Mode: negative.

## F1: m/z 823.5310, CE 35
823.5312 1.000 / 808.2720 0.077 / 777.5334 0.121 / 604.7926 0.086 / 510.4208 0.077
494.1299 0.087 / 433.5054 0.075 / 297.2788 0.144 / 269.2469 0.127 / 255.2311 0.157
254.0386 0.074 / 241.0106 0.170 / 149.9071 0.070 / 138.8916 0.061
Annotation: [M-H]- of PI 16:0_17:0, C42H81O13P (rule-based lipid annotation). Elutes at 6.0 min.
Fragment ions: 241.0106: C6H10O8P- | 255.2311: C16H31O2- | 269.2469: C17H33O2- | 297.2788: C19H37O2- | 823.5312: precursor

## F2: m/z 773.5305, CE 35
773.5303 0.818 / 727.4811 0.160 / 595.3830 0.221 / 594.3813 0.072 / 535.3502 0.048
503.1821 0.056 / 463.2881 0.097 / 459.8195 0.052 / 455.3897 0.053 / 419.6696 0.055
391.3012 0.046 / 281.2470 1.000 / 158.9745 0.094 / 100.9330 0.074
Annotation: phosphatidylglycerol (or its isomer BMP); PG 18:1_18:1; C42H79O10P; [M-H]-. Elutes at 6.2 min.
Fragment ions: 281.2470: C18H33O2- | 455.3897: C31H51O2- | 773.5303: precursor

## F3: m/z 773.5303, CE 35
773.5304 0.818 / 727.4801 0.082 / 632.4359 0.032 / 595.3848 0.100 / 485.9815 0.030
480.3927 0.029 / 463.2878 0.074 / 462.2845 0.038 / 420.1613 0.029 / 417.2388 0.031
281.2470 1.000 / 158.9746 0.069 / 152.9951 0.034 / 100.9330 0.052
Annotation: phosphatidylglycerol (or its isomer BMP); PG 18:1_18:1; C42H79O10P; [M-H]-. Elutes at 6.1 min.
Fragment ions: 281.2470: C18H33O2- | 773.5304: precursor

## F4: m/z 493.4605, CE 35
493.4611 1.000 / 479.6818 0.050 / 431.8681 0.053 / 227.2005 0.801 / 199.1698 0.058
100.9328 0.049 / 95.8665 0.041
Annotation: Ion C32H61O3-, likely [M-H]- of C32H62O3; structure open. (p = 0.97). Elutes at 6.1 min.
Ranked candidates for C32H62O3 [M-H]-: [(Z,12R)-12-hydroxyoctadec-9-enyl] tetradecanoate, CCCCCCCCCCCCCC(=O)OCCCCCCCCC=CCC(O)CCCCCC: 0.40 | tetradecanoyl octadecanoate, CCCCCCCCCCCCCCCCCC(=O)OC(=O)CCCCCCCCCCCCC: 0.06 | dodecanoyl icosanoate, CCCCCCCCCCCCCCCCCCCC(=O)OC(=O)CCCCCCCCCCC: 0.06 | 1-oxotetradecan-3-yl octadecanoate, CCCCCCCCCCCCCCCCCC(=O)OC(CC=O)CCCCCCCCCCC: 0.03 | not listed: 0.45
Fragment ions: 199.1698: C12H23O2- | 227.2005: C14H27O2- | 493.4611: precursor

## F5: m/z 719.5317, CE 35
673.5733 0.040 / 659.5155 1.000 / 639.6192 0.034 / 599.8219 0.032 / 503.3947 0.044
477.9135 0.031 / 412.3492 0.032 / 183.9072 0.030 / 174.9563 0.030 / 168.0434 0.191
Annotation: Lipid: SM 32:1;O2 (C37H75N2O6P, [M+HCOO]-). Elutes at 5.4 min.

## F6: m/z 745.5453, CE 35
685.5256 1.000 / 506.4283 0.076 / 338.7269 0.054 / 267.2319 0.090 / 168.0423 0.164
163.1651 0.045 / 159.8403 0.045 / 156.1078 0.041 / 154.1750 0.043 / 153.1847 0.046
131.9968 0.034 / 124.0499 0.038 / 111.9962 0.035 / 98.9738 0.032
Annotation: Lipid SM 34:2;O2 (C39H77N2O6P, [M+HCOO]-); chains and positions are not fixed. (p = 0.94). Elutes at 5.5 min.
Fragment ions: 168.0423: C4H11NO4P- | 267.2319: C17H31O2- | 685.5256: C38H74N2O6P-

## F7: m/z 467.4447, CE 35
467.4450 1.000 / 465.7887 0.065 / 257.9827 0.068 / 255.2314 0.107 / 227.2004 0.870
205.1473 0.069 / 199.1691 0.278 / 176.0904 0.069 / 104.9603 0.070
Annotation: The ion is C30H59O3-. (p = 0.91). Elutes at 6.2 min.
Fragment ions: 199.1691: C12H23O2- | 227.2004: C14H27O2- | 255.2314: C16H31O2- | 467.4450: precursor

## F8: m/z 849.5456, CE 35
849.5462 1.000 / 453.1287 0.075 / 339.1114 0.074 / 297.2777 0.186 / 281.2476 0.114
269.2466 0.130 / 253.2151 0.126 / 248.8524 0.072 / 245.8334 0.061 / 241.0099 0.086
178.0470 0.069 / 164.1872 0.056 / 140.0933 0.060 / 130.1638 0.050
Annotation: phosphatidylinositol; PI 35:1; C44H83O13P; [M-H]-. Elutes at 6.2 min.
Fragment ions: 241.0099: C6H10O8P- | 253.2151: C16H29O2- | 269.2466: C17H33O2- | 281.2476: C18H33O2- | 297.2777: C19H37O2- | 339.1114: C20H20O3P- | 849.5462: precursor

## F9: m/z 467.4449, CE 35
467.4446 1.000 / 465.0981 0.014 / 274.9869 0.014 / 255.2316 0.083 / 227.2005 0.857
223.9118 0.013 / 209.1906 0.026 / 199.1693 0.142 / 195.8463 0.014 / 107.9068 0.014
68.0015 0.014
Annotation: The ion is C30H59O3-. (p = 0.91). Elutes at 6.2 min.
Fragment ions: 199.1693: C12H23O2- | 227.2005: C14H27O2- | 255.2316: C16H31O2- | 467.4446: precursor

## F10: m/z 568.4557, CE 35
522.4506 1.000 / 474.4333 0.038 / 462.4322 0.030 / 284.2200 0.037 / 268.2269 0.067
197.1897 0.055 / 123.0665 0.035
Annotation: The ion is C33H62NO6-. (p = 1.00). Elutes at 5.7 min.
Fragment ions: 197.1897: C13H25O- | 268.2269: C16H30NO2- | 522.4506: C32H60NO4-

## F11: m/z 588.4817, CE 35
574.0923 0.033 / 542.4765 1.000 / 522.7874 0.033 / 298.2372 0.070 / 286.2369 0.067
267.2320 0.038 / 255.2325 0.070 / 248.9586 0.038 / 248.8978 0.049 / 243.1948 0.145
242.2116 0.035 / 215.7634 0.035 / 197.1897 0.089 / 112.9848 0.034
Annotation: The ion is C33H66NO7-. (p = 1.00). Elutes at 5.8 min.
Fragment ions: 197.1897: C13H25O- | 243.1948: C14H27O3- | 255.2325: C16H31O2- | 286.2369: C16H32NO3- | 298.2372: C17H32NO3- | 542.4765: C32H64NO5-

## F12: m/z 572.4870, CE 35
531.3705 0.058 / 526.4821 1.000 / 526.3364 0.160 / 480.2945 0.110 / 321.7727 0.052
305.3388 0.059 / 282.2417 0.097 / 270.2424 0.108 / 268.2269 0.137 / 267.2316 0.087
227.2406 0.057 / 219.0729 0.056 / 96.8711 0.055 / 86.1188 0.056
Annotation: The ion is C33H66NO6-. (p = 1.00). Elutes at 6.1 min.
Fragment ions: 267.2316: C17H31O2- | 268.2269: C16H30NO2- | 270.2424: C16H32NO2- | 282.2417: C17H32NO2- | 526.4821: C32H64NO4-

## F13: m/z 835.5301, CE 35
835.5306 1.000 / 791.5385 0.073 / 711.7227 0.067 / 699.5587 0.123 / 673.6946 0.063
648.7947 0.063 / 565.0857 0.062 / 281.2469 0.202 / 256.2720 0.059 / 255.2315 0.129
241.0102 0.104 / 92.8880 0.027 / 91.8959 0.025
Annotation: Lipid: PI 16:0_18:1 (C43H81O13P, [M-H]-). Elutes at 5.9 min.
Fragment ions: 241.0102: C6H10O8P- | 255.2315: C16H31O2- | 281.2469: C18H33O2- | 791.5385: C42H80O11P- | 835.5306: precursor

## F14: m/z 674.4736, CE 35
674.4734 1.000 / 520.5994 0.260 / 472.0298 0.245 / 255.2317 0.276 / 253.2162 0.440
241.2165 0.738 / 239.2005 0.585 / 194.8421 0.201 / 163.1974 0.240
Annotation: Ion C36H69NO8P-, likely [M-H]- of C36H70NO8P; structure open. (p = 0.96). Elutes at 6.3 min.
Fragment ions: 239.2005: C15H27O2- | 241.2165: C15H29O2- | 253.2162: C16H29O2- | 255.2317: C16H31O2- | 674.4734: precursor

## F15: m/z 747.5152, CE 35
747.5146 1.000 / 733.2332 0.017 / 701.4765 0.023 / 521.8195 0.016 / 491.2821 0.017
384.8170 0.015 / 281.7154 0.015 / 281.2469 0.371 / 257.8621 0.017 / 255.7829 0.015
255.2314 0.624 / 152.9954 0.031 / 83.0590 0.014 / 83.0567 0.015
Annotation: Level 3: PG 16:0_18:1 | C40H77O10P | [M-H]-. Elutes at 6.1 min.
Fragment ions: 152.9954: C3H6O5P- | 255.2314: C16H31O2- | 281.2469: C18H33O2- | 747.5146: precursor

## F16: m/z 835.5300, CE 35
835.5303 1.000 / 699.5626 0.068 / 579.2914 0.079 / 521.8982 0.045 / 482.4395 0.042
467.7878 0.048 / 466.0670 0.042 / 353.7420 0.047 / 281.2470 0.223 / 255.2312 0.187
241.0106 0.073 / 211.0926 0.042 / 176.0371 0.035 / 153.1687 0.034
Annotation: Fragments are those of a phosphatidylinositol. Mass fits PI 16:0_18:1, C43H81O13P, as [M-H]-. Elutes at 5.8 min.
Fragment ions: 241.0106: C6H10O8P- | 255.2312: C16H31O2- | 281.2470: C18H33O2- | 579.2914: C27H48O11P- | 835.5303: precursor

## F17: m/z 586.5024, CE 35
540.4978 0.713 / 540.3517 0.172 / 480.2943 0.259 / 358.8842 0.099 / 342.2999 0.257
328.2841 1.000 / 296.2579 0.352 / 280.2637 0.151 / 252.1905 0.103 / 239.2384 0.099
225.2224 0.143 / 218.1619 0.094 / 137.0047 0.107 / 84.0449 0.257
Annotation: The ion is C34H68NO6-. (p = 1.00). Elutes at 6.3 min.
Fragment ions: 84.0449: C4H6NO- | 225.2224: C15H29O- | 239.2384: C16H31O- | 280.2637: C18H34NO- | 296.2579: C18H34NO2- | 328.2841: C19H38NO3- | 342.2999: C20H40NO3- | 540.4978: C33H66NO4-

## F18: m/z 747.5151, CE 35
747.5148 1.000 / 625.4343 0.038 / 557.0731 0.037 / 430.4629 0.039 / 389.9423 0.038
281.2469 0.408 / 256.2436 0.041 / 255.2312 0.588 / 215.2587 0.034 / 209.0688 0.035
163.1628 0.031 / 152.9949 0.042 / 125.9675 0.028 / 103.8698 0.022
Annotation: Head-group and chain ions give phosphatidylglycerol (or its isomer BMP): PG 16:0_18:1, C40H77O10P, [M-H]-. Chain lengths come from the fragments; sn-positions and double-bond positions are open. Elutes at 6.0 min.
Fragment ions: 152.9949: C3H6O5P- | 255.2312: C16H31O2- | 281.2469: C18H33O2- | 747.5148: precursor

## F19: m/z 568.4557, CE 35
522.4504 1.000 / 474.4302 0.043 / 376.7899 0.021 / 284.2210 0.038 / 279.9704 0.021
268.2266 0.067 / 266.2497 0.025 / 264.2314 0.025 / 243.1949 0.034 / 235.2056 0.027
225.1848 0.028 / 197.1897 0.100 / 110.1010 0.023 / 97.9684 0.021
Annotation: The ion is C33H62NO6-. (p = 1.00). Elutes at 5.6 min.
Fragment ions: 197.1897: C13H25O- | 268.2266: C16H30NO2- | 474.4302: C31H56NO2- | 522.4504: C32H60NO4-

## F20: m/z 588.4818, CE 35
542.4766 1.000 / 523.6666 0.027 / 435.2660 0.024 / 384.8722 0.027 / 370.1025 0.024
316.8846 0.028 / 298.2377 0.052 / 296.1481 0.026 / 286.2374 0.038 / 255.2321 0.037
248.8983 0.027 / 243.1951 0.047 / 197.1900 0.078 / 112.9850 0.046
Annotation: The ion is C33H66NO7-. Class: Sphingolipids. (p = 1.00). Elutes at 5.7 min.
Fragment ions: 197.1900: C13H25O- | 243.1951: C14H27O3- | 298.2377: C17H32NO3- | 542.4766: C32H64NO5-

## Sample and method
Species: Homo sapiens
Acquired on: Obitrap ID-X Tribrid
Run details: time: 219 days post-mortem; decomposition stage: Skeletonised; clinical group: deceased body donor; method: HILIC, negative ESI, metabolomics; material: tibial bone
Study: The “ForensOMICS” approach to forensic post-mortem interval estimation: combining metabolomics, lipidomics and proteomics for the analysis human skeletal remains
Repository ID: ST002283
